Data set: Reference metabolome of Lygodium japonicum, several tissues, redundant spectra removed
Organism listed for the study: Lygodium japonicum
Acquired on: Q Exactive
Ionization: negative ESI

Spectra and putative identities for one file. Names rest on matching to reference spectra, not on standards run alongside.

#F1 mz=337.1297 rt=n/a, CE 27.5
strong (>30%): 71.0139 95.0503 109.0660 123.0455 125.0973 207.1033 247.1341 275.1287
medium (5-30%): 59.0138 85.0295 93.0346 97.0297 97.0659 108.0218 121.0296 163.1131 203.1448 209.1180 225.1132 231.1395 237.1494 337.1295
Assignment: Likely formula C17H22O7 ([M-H]-, ion C17H21O7-).
Peaks: m/z 59.0138 C2H3O2-; m/z 71.0139 C3H3O2-; m/z 85.0295 C4H5O2-; m/z 93.0346 C6H5O-; m/z 95.0503 C6H7O-; m/z 97.0297 C5H5O2-; m/z 97.0659 C6H9O-; m/z 108.0218 C6H4O2-•; m/z 109.0660 C7H9O-; m/z 121.0296 C7H5O2-; m/z 123.0455 C7H7O2-; m/z 125.0973 C8H13O-; m/z 163.1131 C11H15O- (C6H6O6 lost); m/z 203.1448 C14H19O- (C3H2O6 lost); m/z 207.1033 C12H15O3- (C5H6O4 lost); m/z 209.1180 C12H17O3- (C5H4O4 lost); m/z 225.1132 C12H17O4- (C5H4O3 lost); m/z 231.1395 C15H19O2- (C2H2O5 lost); m/z 237.1494 C14H21O3- (C3O4 lost); m/z 247.1341 C15H19O3- (C2H2O4 lost); m/z 275.1287 C16H19O4- (CH2O3 lost); m/z 337.1295 C17H21O7- precursor

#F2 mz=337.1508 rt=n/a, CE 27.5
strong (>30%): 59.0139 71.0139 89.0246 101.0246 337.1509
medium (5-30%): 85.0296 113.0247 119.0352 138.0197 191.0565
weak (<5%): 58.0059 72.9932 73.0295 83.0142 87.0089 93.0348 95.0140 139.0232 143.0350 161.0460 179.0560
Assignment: Likely formula C14H26O9 ([M-H]-, ion C14H25O9-).
Peaks: m/z 59.0139 C2H3O2-; m/z 71.0139 C3H3O2-; m/z 72.9932 C2HO3-; m/z 85.0296 C4H5O2-; m/z 89.0246 C3H5O3-; m/z 101.0246 C4H5O3-; m/z 113.0247 C5H5O3-; m/z 119.0352 C4H7O4-; m/z 191.0565 C7H11O6- (C7H14O3 lost); m/z 337.1509 C14H25O9- precursor

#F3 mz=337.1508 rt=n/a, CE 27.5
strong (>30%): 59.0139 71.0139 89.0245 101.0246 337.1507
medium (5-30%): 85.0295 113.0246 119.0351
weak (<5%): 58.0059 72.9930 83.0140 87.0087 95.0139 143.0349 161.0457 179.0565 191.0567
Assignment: Ion formula C14H25O9-; adduct and structure open.
Peaks: m/z 59.0139 C2H3O2-; m/z 71.0139 C3H3O2-; m/z 72.9930 C2HO3-; m/z 85.0295 C4H5O2-; m/z 89.0245 C3H5O3-; m/z 95.0139 C5H3O2-; m/z 101.0246 C4H5O3-; m/z 113.0246 C5H5O3-; m/z 119.0351 C4H7O4-; m/z 179.0565 C6H11O6- (C8H14O3 lost); m/z 337.1507 C14H25O9- precursor

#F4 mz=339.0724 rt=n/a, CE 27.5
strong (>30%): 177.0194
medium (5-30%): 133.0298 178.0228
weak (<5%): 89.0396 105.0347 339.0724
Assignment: Putatively Esculin (C15H16O9, [M-H]-): o1c(=O)ccc2cc(OC3OC(CO)C(O)C(O)C3O)c(O)cc12 The spectrum does not separate it from Cichoriin (O=c1ccc2cc(O)c(OC3OC(CO)C(O)C(O)C3O)cc2o1).
Peaks: m/z 89.0396 C7H5-; m/z 105.0347 C7H5O-; m/z 133.0298 C8H5O2-; m/z 177.0194 C9H5O4- (C6H10O5 lost); m/z 339.0724 C15H15O9- precursor

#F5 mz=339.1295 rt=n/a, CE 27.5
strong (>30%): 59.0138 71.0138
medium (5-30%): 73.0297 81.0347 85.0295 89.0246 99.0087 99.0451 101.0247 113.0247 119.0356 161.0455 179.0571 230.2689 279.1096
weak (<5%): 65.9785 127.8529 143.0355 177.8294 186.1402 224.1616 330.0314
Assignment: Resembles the [M-H]- spectrum of Trehalose (OCC1OC(OC2OC(CO)C(O)C(O)C2O)C(O)C(O)C1O, m/z 341.1089); the precursor differs by +CH2 -O. Formula C13H24O10, [M-H]-. The link is tentative.
Peaks: m/z 59.0138 C2H3O2-; m/z 71.0138 C3H3O2-; m/z 73.0297 C3H5O2-; m/z 81.0347 C5H5O-; m/z 85.0295 C4H5O2-; m/z 89.0246 C3H5O3-; m/z 99.0087 C4H3O3-; m/z 99.0451 C5H7O2-; m/z 101.0247 C4H5O3-; m/z 113.0247 C5H5O3-; m/z 119.0356 C4H7O4-; m/z 143.0355 C6H7O4- (C7H16O6 lost); m/z 161.0455 C6H9O5- (C7H14O5 lost); m/z 179.0571 C6H11O6- (C7H12O4 lost)
